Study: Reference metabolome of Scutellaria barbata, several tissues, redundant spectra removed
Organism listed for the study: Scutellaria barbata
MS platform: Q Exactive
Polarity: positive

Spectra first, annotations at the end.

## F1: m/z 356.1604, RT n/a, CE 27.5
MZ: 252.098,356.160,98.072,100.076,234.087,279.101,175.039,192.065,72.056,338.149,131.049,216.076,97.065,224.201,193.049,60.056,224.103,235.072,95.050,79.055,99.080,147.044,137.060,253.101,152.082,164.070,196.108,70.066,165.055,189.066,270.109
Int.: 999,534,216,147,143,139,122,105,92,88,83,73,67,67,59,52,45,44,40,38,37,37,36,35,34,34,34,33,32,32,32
label: C11H14N3O4+,precursor,C4H8N3+,C5H10NO+,C11H12N3O3+,C18H15O3+,C10H7O3+,C10H10NO3+,-,-,C9H7O+,C11H10N3O2+,C6H9O+,-,C10H9O4+,-,C10H14N3O3+,C11H11N2O4+,C6H7O+,-,-,-,-,-,-,-,-,-,-,-,-
## F2: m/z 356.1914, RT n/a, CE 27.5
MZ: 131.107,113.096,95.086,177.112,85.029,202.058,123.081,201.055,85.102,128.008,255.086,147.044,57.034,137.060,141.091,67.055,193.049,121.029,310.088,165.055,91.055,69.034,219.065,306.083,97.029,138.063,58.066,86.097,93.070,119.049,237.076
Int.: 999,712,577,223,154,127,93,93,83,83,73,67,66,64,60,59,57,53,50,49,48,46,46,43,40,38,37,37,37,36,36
label: C7H15O2+,C7H13O+,C7H11+,C8H17O4+,C4H5O2+,-,C8H11O+,-,C6H13+,-,-,C9H7O2+,C3H5O+,C8H9O2+,C8H13O2+,C5H7+,C10H9O4+,C7H5O2+,-,C9H9O3+,C7H7+,C4H5O+,-,-,C5H5O2+,-,-,-,-,-,-
## F3: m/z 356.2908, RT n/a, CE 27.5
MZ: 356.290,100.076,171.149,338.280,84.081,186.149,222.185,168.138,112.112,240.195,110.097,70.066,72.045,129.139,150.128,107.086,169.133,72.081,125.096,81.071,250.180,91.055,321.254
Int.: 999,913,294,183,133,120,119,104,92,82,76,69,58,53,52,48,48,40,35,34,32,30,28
label: precursor,C5H10NO+,C9H19N2O+,C19H36N3O2+,C5H10N+,C10H20NO2+,C14H24NO+,C10H18NO+,C7H14N+,C14H26NO2+,C7H12N+,C4H8N+,C3H6NO+,C7H17N2+,C10H16N+,C8H11+,C9H17N2O+,C4H10N+,-,-,-,-,-
## F4: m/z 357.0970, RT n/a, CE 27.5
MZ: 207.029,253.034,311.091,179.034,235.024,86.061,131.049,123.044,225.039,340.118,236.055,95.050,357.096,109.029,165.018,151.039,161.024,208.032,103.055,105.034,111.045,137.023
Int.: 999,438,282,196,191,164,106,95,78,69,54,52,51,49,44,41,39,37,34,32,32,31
label: C10H7O5+,C11H9O7+,C18H15O5+,C9H7O4+,C11H7O6+,-,C9H7O+,C7H7O2+,C10H9O6+,-,-,C6H7O+,precursor,C6H5O2+,C8H5O4+,C8H7O3+,-,-,-,-,-,-
## F5: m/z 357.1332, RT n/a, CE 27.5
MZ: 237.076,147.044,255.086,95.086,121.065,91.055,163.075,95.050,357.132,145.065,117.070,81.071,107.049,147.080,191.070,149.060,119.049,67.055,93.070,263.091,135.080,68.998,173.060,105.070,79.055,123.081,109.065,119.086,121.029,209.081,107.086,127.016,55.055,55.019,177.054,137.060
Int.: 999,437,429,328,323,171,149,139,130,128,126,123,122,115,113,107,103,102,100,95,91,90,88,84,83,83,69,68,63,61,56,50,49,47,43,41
label: C12H13O5+,C9H7O2+,C12H15O6+,C7H11+,C8H9O+,C7H7+,C10H11O2+,C6H7O+,precursor,C10H9O+,C9H9+,C6H9+,C7H7O+,C10H11O+,C11H11O3+,C9H9O2+,C8H7O+,C5H7+,C7H9+,C14H15O5+,C9H11O+,C3HO2+,C11H9O2+,C8H9+,C6H7+,C8H11O+,C7H9O+,C9H11+,C7H5O2+,C11H13O4+,C8H11+,-,C4H7+,C3H3O+,C10H9O3+,C8H9O2+
## F6: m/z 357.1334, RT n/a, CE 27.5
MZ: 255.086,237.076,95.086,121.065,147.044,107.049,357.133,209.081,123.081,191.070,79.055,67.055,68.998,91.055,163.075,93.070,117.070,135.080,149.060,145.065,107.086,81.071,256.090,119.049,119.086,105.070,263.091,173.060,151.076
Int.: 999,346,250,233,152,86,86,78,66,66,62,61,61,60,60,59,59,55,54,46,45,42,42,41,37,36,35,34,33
label: C12H15O6+,C12H13O5+,C7H11+,C8H9O+,C9H7O2+,C7H7O+,precursor,C11H13O4+,C8H11O+,C11H11O3+,C6H7+,C5H7+,C3HO2+,C7H7+,C10H11O2+,C7H9+,C9H9+,C9H11O+,C9H9O2+,C10H9O+,C8H11+,C6H9+,-,C8H7O+,-,-,-,-,-
## F7: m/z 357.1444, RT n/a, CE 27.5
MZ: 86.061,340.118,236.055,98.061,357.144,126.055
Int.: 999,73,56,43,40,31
label: C4H8NO+,C19H18NO5+,C11H10NO5+,C5H8NO+,precursor,-
## F8: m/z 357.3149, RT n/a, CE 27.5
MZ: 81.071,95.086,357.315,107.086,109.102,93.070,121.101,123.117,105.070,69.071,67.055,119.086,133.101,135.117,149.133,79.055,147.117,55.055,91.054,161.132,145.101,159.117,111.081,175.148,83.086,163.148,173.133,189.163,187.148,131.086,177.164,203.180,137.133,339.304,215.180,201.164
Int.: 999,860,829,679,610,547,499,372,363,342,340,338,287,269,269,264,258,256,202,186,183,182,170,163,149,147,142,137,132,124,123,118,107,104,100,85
label: C6H9+,C7H11+,precursor,C8H11+,C8H13+,C7H9+,C9H13+,C9H15+,C8H9+,C5H9+,C5H7+,C9H11+,C10H13+,C10H15+,C11H17+,C6H7+,C11H15+,C4H7+,C7H7+,C12H17+,C11H13+,C12H15+,C7H11O+,C13H19+,C6H11+,C12H19+,C13H17+,-,C14H19+,C10H11+,C13H21+,C15H23+,C10H17+,C25H39+,C16H23+,C15H21+
## F9: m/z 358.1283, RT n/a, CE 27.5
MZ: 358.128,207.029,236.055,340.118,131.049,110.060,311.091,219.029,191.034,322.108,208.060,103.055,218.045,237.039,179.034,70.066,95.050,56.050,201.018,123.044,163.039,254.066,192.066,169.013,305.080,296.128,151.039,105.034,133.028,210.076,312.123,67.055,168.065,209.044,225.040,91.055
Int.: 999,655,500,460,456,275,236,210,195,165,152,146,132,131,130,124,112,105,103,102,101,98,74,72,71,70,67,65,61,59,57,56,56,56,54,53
label: precursor,C10H7O5+,C11H10NO5+,C19H18NO5+,C9H7O+,C6H8NO+,C18H15O5+,C11H7O5+,C10H7O4+,C19H16NO4+,C10H10NO4+,C8H7+,C11H8NO4+,C11H9O6+,C9H7O4+,C4H8N+,C6H7O+,C3H6N+,-,C7H7O2+,C9H7O3+,C11H12NO6+,C10H10NO3+,C7H5O5+,-,C18H18NO3+,C8H7O3+,C7H5O+,C8H5O2+,C10H12NO4+,C18H18NO4+,C5H7+,-,C10H9O5+,C10H9O6+,C7H7+
## F10: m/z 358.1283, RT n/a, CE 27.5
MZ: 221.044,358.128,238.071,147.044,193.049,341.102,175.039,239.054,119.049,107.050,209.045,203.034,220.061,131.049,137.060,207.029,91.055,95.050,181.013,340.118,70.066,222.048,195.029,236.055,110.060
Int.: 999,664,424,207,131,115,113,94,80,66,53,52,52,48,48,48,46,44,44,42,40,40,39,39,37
label: C11H9O5+,precursor,C11H12NO5+,C9H7O2+,C10H9O4+,C19H17O6+,C10H7O3+,-,C8H7O+,C7H7O+,C10H9O5+,C11H7O4+,C11H10NO4+,C9H7O+,C8H9O2+,C10H7O5+,C7H7+,C6H7O+,C8H5O5+,C19H18NO5+,C4H8N+,-,-,-,-
## F11: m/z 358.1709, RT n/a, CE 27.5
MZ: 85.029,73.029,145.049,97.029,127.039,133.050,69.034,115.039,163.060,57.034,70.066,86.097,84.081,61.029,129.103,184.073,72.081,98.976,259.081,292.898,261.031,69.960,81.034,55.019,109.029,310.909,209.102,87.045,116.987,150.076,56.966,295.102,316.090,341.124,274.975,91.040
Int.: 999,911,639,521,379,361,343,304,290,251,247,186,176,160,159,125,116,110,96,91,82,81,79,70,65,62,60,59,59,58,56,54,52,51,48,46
label: C4H5O2+,C3H5O2+,C6H9O4+,C5H5O2+,C6H7O3+,C5H9O4+,C4H5O+,C5H7O3+,C6H11O5+,C3H5O+,-,-,-,C2H5O2+,-,C9H12O4+•,-,-,C11H15O7+,-,-,-,C5H5O+,C3H3O+,C6H5O2+,-,C8H17O6+,C4H7O2+,-,C5H12NO4+,-,C11H19O9+,-,-,-,C3H7O3+
## F12: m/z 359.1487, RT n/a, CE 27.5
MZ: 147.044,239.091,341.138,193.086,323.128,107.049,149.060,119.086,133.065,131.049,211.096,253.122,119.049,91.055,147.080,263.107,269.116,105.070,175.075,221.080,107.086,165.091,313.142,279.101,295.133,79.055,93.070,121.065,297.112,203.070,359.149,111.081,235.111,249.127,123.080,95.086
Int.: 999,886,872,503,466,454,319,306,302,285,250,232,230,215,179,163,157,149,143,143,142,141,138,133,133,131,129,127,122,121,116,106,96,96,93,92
label: C9H7O2+,C12H15O5+,C20H21O5+,C11H13O3+,C20H19O4+,C7H7O+,C9H9O2+,C9H11+,C9H9O+,C9H7O+,C11H15O4+,C17H17O2+,C8H7O+,C7H7+,C10H11O+,C18H15O2+,-,C8H9+,C11H11O2+,-,C8H11+,C10H13O2+,-,C18H15O3+,C19H19O3+,C6H7+,C7H9+,C8H9O+,C18H17O4+,C12H11O3+,precursor,C7H11O+,-,C18H17O+,C8H11O+,C7H11+
## F13: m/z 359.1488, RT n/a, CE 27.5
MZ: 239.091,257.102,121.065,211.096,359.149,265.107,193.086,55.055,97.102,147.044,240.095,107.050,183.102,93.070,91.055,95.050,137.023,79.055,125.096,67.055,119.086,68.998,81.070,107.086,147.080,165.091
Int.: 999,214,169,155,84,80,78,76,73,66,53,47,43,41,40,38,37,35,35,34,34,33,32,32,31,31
label: C12H15O5+,C12H17O6+,C8H9O+,C11H15O4+,precursor,C14H17O5+,C11H13O3+,C4H7+,C7H13+,C9H7O2+,-,C7H7O+,C10H15O3+,C7H9+,C7H7+,-,-,-,-,-,-,-,-,-,-,-
## F14: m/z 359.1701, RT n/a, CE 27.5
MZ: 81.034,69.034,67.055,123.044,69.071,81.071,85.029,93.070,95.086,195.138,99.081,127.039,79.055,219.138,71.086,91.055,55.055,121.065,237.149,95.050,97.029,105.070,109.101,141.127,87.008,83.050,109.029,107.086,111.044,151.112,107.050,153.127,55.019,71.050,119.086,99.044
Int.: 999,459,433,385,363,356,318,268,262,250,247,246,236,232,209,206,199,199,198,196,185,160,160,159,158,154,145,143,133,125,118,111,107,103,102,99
label: C5H5O+,C4H5O+,C5H7+,C7H7O2+,C5H9+,C6H9+,C4H5O2+,C7H9+,C7H11+,C12H19O2+,C6H11O+,C6H7O3+,C6H7+,C14H19O2+,C5H11+,C7H7+,C4H7+,C8H9O+,C14H21O3+,C6H7O+,C5H5O2+,C8H9+,C8H13+,C9H17O+,C3H3O3+,C5H7O+,C6H5O2+,C8H11+,C6H7O2+,C10H15O+,C7H7O+,C10H17O+,C3H3O+,C4H7O+,C9H11+,C5H7O2+
## F15: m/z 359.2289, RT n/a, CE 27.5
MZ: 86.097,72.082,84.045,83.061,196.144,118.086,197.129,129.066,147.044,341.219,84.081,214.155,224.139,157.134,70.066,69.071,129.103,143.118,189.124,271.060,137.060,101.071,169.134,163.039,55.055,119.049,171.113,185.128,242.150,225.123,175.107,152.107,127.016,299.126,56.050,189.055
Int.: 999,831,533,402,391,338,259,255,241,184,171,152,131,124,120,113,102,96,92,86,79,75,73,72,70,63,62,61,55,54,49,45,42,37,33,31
label: C5H12N+,C4H10N+,C4H6NO+,C4H7N2+,C10H18N3O+,C5H12NO2+,C10H17N2O2+,C5H9N2O2+,C9H7O2+,C16H29N4O4+,C5H10N+,C10H20N3O2+,-,C8H17N2O+,C4H8N+,C5H9+,C6H13N2O+,C7H15N2O+,C8H17N2O3+,-,C8H9O2+,C4H9N2O+,C9H17N2O+,C9H7O3+,C4H7+,C8H7O+,C8H15N2O2+,C9H17N2O2+,C11H20N3O3+,C11H17N2O3+,C7H15N2O3+,C9H14NO+,-,-,-,-
## F16: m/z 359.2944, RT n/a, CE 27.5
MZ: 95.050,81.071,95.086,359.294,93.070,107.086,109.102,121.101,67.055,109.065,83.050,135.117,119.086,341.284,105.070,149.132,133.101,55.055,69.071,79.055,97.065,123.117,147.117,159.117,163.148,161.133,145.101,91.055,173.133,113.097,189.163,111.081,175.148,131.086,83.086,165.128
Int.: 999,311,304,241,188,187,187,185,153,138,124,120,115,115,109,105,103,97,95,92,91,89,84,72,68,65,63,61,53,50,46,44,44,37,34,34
label: C6H7O+,C6H9+,C7H11+,precursor,C7H9+,C8H11+,C8H13+,C9H13+,C5H7+,C7H9O+,C5H7O+,C10H15+,C9H11+,C24H37O+,C8H9+,C11H17+,C10H13+,C4H7+,C5H9+,C6H7+,C6H9O+,C9H15+,C11H15+,C12H15+,C12H19+,C12H17+,C11H13+,C7H7+,C13H17+,C7H13O+,C14H21+,C7H11O+,C13H19+,-,-,-
## F17: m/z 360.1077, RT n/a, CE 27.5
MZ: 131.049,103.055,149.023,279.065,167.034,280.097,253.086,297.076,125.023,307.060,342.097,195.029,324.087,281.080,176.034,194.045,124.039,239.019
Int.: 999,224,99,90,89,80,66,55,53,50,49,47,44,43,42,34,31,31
label: C9H7O+,C8H7+,C8H5O3+,C17H11O4+,C8H7O4+,C17H14NO3+,C16H13O3+,C17H13O5+,C6H5O3+,C18H11O5+,C18H16NO6+,C9H7O5+,C18H14NO5+,-,C9H6NO3+,-,-,-
## F18: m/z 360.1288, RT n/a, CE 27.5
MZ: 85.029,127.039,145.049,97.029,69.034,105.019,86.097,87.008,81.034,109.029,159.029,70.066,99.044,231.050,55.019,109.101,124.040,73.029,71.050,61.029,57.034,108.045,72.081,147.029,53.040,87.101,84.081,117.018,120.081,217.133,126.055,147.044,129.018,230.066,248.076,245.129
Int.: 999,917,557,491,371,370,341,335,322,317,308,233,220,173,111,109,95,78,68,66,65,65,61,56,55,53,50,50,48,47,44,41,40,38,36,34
label: C4H5O2+,C6H7O3+,C6H9O4+,C5H5O2+,C4H5O+,C3H5O4+,-,C3H3O3+,C5H5O+,C6H5O2+,C6H7O5+,-,C5H7O2+,C9H11O7+,C3H3O+,C8H13+,-,C3H5O2+,C4H7O+,C2H5O2+,C3H5O+,-,-,C5H7O5+,C4H5+,-,-,C4H5O4+,-,-,-,C9H7O2+,C5H5O4+,-,-,-

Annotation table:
F1 (356.1604): Likely formula C19H21N3O4 ([M+H]+, ion C19H22N3O4+).
F2 (356.1914): Likely formula C14H26O9 ([M+NH4]+, ion C14H30NO9+).
F3 (356.2908): Likely formula C19H37N3O3 ([M+H]+, ion C19H38N3O3+).
F4 (357.0970): The ion is C19H17O7+.
F5 (357.1332): The ion is C20H21O6+.
F6 (357.1334): The ion is C20H21O6+.
F7 (357.1444): The ion is C19H21N2O5+.
F8 (357.3149): The ion is C25H41O+.
F9 (358.1283): Likely formula C19H19NO6 ([M+H]+, ion C19H20NO6+).
F10 (358.1283): The ion is C19H20NO6+. Class: Flavonoids.
F11 (358.1709): The ion is C13H28NO10+. Class: Organooxygen compounds.
F12 (359.1487): The ion is C20H23O6+.
F13 (359.1488): Likely formula C20H22O6 ([M+H]+, ion C20H23O6+).
F14 (359.1701): The ion is C17H27O8+.
F15 (359.2289): Likely formula C16H30N4O5 ([M+H]+, ion C16H31N4O5+).
Chance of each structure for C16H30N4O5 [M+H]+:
  Gln-Leu-Val, CC(C)CC(NC(=O)C(N)CCC(N)=O)C(=O)NC(C(=O)O)C(C)C: 0.12
  Gln-Ile-Val, CCC(C)C(NC(=O)C(N)CCC(N)=O)C(=O)NC(C(=O)O)C(C)C: 0.08
  none of these: 0.80
F16 (359.2944): The ion is C24H39O2+.
F17 (360.1077): The ion is C18H18NO7+.
F18 (360.1288): The ion is C15H22NO9+.
